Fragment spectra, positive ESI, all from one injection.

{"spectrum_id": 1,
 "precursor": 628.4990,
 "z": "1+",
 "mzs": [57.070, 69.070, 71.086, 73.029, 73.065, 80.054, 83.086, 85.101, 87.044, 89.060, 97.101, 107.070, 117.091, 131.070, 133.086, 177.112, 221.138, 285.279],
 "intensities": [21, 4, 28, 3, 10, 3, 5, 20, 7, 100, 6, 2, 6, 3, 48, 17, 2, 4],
 "ion": ["C4H9+", "C5H9+", "C5H11+", "", "C4H9O+", "", "C6H11+", "C6H13+", "C4H7O2+", "C4H9O2+", "C7H13+", "C4H11O3+", "C6H13O2+", "C6H11O3+", "C6H13O3+", "C8H17O4+", "C10H21O5+", "C18H37O2+"]}
Interpretation: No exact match. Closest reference: Polidocanol, CCCCCCCCCCCCOCCOCCOCCOCCOCCOCCOCCOCCOCCO ([M+NH4]+ 600.4681), shifted by +28.0313 (+C2H4). Ion C32H70NO10+, neutral C32H66O10. Probably C2H4 more (chain two carbons longer, or two methyls); the site is not known. Observed at 7.9 min.

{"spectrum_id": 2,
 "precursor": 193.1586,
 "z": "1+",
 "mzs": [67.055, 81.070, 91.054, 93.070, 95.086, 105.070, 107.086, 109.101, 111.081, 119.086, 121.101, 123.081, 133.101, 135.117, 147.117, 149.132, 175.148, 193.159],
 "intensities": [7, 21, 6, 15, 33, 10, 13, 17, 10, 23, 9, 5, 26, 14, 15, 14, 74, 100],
 "ion": ["C5H7+", "C6H9+", "C7H7+", "C7H9+", "C7H11+ (C6H10O lost)", "C8H9+ (C5H12O lost)", "C8H11+ (C5H10O lost)", "C8H13+ (C5H8O lost)", "C7H11O+ (C6H10 lost)", "C9H11+ (C4H10O lost)", "C9H13+ (C4H8O lost)", "C8H11O+ (C5H10 lost)", "C10H13+ (C3H8O lost)", "C10H15+ (C3H6O lost)", "C11H15+ (C2H6O lost)", "C11H17+ (C2H4O lost)", "C13H19+ (H2O lost)", "precursor"]}
Interpretation: Composition C13H21O+; not identified further. Observed at 8.0 min.

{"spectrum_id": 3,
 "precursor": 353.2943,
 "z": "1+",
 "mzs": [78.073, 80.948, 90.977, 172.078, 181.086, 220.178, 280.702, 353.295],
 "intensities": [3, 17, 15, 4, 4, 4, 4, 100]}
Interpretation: Unassigned. Observed at 8.2 min.

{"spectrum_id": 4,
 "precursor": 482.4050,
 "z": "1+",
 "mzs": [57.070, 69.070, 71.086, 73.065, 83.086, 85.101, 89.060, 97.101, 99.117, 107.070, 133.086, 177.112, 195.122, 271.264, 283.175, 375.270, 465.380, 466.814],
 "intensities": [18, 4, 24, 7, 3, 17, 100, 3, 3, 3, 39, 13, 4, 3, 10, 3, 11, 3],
 "ion": ["C4H9+", "", "C5H11+", "C4H9O+", "", "C6H13+", "", "", "", "", "", "", "", "", "C12H27O7+", "", "C25H53O7+ (NH3 lost)", ""]}
Interpretation: C25H56NO7+; most likely C25H52O7 as [M+NH4]+. No structure assigned. Likely class: Organooxygen compounds. Observed at 7.5 min.
Chance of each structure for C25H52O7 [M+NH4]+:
- 0.30 CCCCCCCCCCCCCOCCOCCOCCOCCOCCOCCO
- 0.11 CC(C)CCCCCCCCCCOCCOCCOCCOCCOCCOCCO
- 0.59 none of these

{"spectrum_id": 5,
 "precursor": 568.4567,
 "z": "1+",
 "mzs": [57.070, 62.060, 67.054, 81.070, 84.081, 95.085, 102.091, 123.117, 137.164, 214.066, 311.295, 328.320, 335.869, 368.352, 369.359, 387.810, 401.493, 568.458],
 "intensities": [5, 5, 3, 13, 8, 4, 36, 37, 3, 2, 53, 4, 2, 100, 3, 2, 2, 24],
 "ion": ["C4H9+", "C2H8NO+", "", "C6H9+", "C5H10N+", "", "C5H12NO+", "C9H15+", "", "", "C20H39O2+", "", "", "C23H46NO2+", "", "", "", "precursor"]}
Interpretation: Composition C33H62NO6+; not identified further. Likely class: Fatty Acyls. Observed at 8.2 min.

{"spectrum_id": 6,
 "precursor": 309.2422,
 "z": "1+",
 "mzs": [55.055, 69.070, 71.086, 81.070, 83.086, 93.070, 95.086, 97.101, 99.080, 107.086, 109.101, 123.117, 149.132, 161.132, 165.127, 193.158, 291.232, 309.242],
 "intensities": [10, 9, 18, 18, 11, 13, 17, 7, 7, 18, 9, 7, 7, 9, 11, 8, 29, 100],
 "ion": ["C4H7+", "C5H9+", "C5H11+", "C6H9+", "C6H11+", "C7H9+", "C7H11+", "C7H13+", "C6H11O+", "C8H11+", "C8H13+", "C9H15+", "C11H17+", "C12H17+", "C11H17O+", "C13H21O+", "C19H31O2+ (H2O lost)", "precursor"]}
Interpretation: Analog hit: FA 18:3;O | [M+H]+ | delta +14.0157 | +CH2. Likely C19H32O3, observed as [M+H]+. Most simply one more CH2 (methylated form or homolog), position undetermined. The link is tentative. Observed at 7.8 min.

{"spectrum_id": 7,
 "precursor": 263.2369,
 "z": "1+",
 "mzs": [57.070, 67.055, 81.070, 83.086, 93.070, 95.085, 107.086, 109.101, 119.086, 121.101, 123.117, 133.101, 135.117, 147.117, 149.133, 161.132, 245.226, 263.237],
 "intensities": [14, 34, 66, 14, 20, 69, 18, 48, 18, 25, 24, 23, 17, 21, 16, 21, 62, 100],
 "ion": ["C4H9+", "C5H7+", "C6H9+", "C6H11+", "C7H9+", "C7H11+", "C8H11+", "C8H13+", "C9H11+", "C9H13+", "C9H15+", "C10H13+", "C10H15+", "C11H15+", "C11H17+", "C12H17+", "C18H29+ (H2O lost)", "precursor"]}
Interpretation: Composition C18H31O+; not identified further. Likely class: Fatty Acyls. Observed at 7.9 min.

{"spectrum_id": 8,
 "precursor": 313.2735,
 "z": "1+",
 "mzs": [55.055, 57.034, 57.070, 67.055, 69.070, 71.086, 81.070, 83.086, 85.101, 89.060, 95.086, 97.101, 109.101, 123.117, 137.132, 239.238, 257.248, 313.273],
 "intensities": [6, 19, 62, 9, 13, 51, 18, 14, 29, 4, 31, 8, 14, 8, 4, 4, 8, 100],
 "ion": ["C4H7+", "C3H5O+", "C4H9+", "C5H7+", "C5H9+", "C5H11+", "C6H9+", "C6H11+", "C6H13+", "", "C7H11+", "C7H13+", "C8H13+", "C9H15+", "C10H17+", "C16H31O+ (C3H6O2 lost)", "C16H33O2+ (C3H4O lost)", "precursor"]}
Interpretation: Composition C19H37O3+; not identified further. Likely class: Glycerolipids. Observed at 7.8 min.

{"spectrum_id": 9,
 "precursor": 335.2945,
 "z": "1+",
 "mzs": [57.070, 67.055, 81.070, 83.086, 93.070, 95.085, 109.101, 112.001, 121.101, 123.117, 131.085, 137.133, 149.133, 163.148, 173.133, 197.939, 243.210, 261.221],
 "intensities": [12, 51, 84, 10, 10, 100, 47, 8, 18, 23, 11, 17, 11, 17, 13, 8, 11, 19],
 "ion": ["C4H9+", "C5H7+", "C6H9+", "C6H11+", "C7H9+", "C7H11+", "C8H13+", "", "C9H13+", "C9H15+", "C10H11+", "C10H17+", "C11H17+", "C12H19+", "C13H17+", "", "", "C18H29O+ (C4H10O lost)"]}
Interpretation: Composition C22H39O2+; not identified further. Observed at 8.3 min.

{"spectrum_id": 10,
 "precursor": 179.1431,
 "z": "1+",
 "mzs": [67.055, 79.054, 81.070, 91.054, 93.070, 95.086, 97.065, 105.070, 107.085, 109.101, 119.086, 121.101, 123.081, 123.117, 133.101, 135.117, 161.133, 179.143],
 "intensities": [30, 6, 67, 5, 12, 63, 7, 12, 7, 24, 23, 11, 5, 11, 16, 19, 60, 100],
 "ion": ["C5H7+", "C6H7+", "C6H9+ (C6H10O lost)", "C7H7+ (C5H12O lost)", "C7H9+ (C5H10O lost)", "C7H11+ (C5H8O lost)", "C6H9O+ (C6H10 lost)", "C8H9+ (C4H10O lost)", "C8H11+ (C4H8O lost)", "C8H13+ (C4H6O lost)", "C9H11+ (C3H8O lost)", "C9H13+ (C3H6O lost)", "C8H11O+ (C4H8 lost)", "C9H15+ (C3H4O lost)", "C10H13+ (C2H6O lost)", "C10H15+ (C2H4O lost)", "C12H17+ (H2O lost)", "precursor"]}
Interpretation: Composition C12H19O+; not identified further. Observed at 7.9 min.

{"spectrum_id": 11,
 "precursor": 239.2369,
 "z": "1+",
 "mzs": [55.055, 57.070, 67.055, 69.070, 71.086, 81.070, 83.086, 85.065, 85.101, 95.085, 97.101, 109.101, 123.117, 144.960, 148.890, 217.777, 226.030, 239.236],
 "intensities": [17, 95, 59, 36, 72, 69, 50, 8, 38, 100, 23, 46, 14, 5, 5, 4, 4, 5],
 "ion": ["C4H7+", "C4H9+", "C5H7+", "C5H9+", "C5H11+", "C6H9+", "C6H11+", "C5H9O+", "C6H13+", "C7H11+", "C7H13+", "C8H13+", "C9H15+", "", "", "", "", "precursor"]}
Interpretation: Composition C16H31O+; not identified further. Likely class: Fatty Acyls. Observed at 8.3 min.

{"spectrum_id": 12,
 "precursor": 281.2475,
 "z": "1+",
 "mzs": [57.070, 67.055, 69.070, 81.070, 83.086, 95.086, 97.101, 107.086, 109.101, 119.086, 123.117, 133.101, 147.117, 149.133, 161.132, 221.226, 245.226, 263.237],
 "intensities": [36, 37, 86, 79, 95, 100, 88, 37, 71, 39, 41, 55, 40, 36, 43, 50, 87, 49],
 "ion": ["C4H9+", "C5H7+", "C5H9+", "C6H9+", "C6H11+", "C7H11+", "C7H13+", "C8H11+", "C8H13+", "C9H11+", "C9H15+", "C10H13+", "C11H15+", "C11H17+", "", "C16H29+ (C2H4O2 lost)", "C18H29+ (2 H2O lost)", "C18H31O+ (H2O lost)"]}
Interpretation: Composition C18H33O2+; not identified further. Likely class: Fatty Acyls. Observed at 7.9 min.

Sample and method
Source given for the study: environmental samples
MS platform: Q Exactive
Preparation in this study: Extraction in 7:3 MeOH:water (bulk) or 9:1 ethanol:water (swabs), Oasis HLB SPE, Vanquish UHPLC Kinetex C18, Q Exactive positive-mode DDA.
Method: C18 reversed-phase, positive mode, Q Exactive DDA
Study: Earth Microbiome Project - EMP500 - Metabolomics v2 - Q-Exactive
